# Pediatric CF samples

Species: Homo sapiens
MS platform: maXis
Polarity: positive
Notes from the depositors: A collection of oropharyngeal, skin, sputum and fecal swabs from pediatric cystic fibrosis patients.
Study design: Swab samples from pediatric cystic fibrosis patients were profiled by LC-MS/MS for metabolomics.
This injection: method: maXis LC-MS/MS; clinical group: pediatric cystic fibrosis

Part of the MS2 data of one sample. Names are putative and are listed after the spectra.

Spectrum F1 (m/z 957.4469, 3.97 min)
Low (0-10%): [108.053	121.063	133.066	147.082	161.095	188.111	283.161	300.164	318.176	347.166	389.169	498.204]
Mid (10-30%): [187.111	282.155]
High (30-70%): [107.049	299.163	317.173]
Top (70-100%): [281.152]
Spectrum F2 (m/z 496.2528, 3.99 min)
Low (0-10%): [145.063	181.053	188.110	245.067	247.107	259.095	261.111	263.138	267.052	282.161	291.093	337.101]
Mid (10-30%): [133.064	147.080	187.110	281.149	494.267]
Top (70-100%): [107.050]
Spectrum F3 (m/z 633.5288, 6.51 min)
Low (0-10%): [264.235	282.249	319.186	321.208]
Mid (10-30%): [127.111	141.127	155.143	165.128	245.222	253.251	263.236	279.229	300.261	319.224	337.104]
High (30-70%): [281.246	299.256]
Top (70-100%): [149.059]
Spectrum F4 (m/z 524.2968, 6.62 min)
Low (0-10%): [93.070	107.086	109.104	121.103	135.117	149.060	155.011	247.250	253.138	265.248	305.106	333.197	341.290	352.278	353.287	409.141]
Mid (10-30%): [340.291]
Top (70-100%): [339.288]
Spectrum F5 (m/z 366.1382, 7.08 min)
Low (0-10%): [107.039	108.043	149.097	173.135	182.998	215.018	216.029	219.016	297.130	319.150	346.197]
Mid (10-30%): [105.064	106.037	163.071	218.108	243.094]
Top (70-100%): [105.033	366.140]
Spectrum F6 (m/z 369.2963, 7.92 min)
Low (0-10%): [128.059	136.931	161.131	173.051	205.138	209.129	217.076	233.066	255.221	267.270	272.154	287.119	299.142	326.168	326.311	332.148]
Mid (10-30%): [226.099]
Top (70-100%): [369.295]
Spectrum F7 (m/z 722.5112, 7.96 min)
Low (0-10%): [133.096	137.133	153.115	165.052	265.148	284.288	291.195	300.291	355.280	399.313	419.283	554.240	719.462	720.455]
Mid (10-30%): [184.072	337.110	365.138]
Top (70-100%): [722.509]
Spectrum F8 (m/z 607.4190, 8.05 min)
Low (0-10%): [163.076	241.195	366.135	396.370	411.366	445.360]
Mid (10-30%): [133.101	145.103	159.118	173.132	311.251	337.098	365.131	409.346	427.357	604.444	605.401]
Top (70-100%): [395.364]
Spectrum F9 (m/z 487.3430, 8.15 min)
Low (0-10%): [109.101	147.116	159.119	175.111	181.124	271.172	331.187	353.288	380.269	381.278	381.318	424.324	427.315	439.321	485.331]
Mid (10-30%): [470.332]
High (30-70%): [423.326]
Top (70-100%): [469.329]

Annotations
F1 (957.4469): Composition C50H69O18+; not identified further.
Peak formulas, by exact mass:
- 107.049: C7H7O+
- 187.111: C13H15O+
- 281.152: C19H21O2+
- 299.163: C19H23O3+
- 317.173: C19H25O4+
Possible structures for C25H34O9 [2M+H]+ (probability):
- 30% OCC1OC(OC(CCc2ccc(O)cc2)CC(O)CCc2ccc(O)cc2)C(O)C(O)C1O
- 70% other
F2 (496.2528): C25H38NO9+; most likely C25H34O9 as [M+NH4]+. No structure assigned. Estimated probability 0.98.
Peak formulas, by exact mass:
- 107.050: C7H7O+
- 133.064: C9H9O+
- 147.080: C10H11O+
- 259.095: C15H15O4+
- 261.111: C15H17O4+
Possible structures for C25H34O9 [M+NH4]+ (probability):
- 29% OCC1OC(OC(CCc2ccc(O)cc2)CC(O)CCc2ccc(O)cc2)C(O)C(O)C1O
- 17% OCC1OC(OC(CCc2ccc(O)cc2)C(O)CCCc2ccc(O)cc2)C(O)C(O)C1O
- 16% OCC1OC(OC(CCCCc2ccc(O)c(O)c2)CCc2ccc(O)cc2)C(O)C(O)C1O
- 38% other
F3 (633.5288): Composition C36H73O8+; not identified further. Likely class: Fatty Acyls. Estimated probability 0.99.
Peak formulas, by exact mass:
- 127.111: C8H15O+
- 141.127: C9H17O+
- 149.059: C9H9O2+
- 155.143: C10H19O+
- 253.251: C17H33O+
- 263.236: C18H31O+
- 281.246: C18H33O2+
- 299.256: C18H35O3+
F4 (524.2968): Composition C24H47NO9P+; not identified further. Likely class: Glycerophospholipids. Estimated probability 1.00.
Peak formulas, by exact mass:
- 135.117: C10H15+
- 339.288: C21H39O3+
F5 (366.1382): Composition C14H24NO10+; not identified further. Possibly formed in the source.
Peak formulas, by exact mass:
- 105.033: C7H5O+
- 366.140: C14H24NO10+ precursor
F6 (369.2963): Not annotated.
F7 (722.5112): Precursor ion composition C41H73NO7P+; no structure assigned.
Peak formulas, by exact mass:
- 137.133: C10H17+
- 184.072: C5H15NO4P+
- 291.195: C18H27O3+
- 399.313: C26H41NO2+•
- 722.509: C41H73NO7P+ precursor
F8 (607.4190): Composition C35H59O8+; not identified further. Likely class: Steroids and steroid derivatives. Estimated probability 0.94.
Peak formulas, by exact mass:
- 133.101: C10H13+
- 173.132: C13H17+
- 241.195: C18H25+
- 395.364: C29H47+
- 409.346: C29H45O+
- 427.357: C29H47O2+
F9 (487.3430): C30H47O5+; most likely C30H46O5 as [M+H]+. No structure assigned.
Peak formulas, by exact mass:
- 109.101: C8H13+
- 147.116: C11H15+
- 175.111: C12H15O+
- 381.278: C26H37O2+
- 423.326: C29H43O2+ (CH2O2 + H2O lost)
- 439.321: C29H43O3+ (CH4O2 lost)
- 469.329: C30H45O4+ (H2O lost)
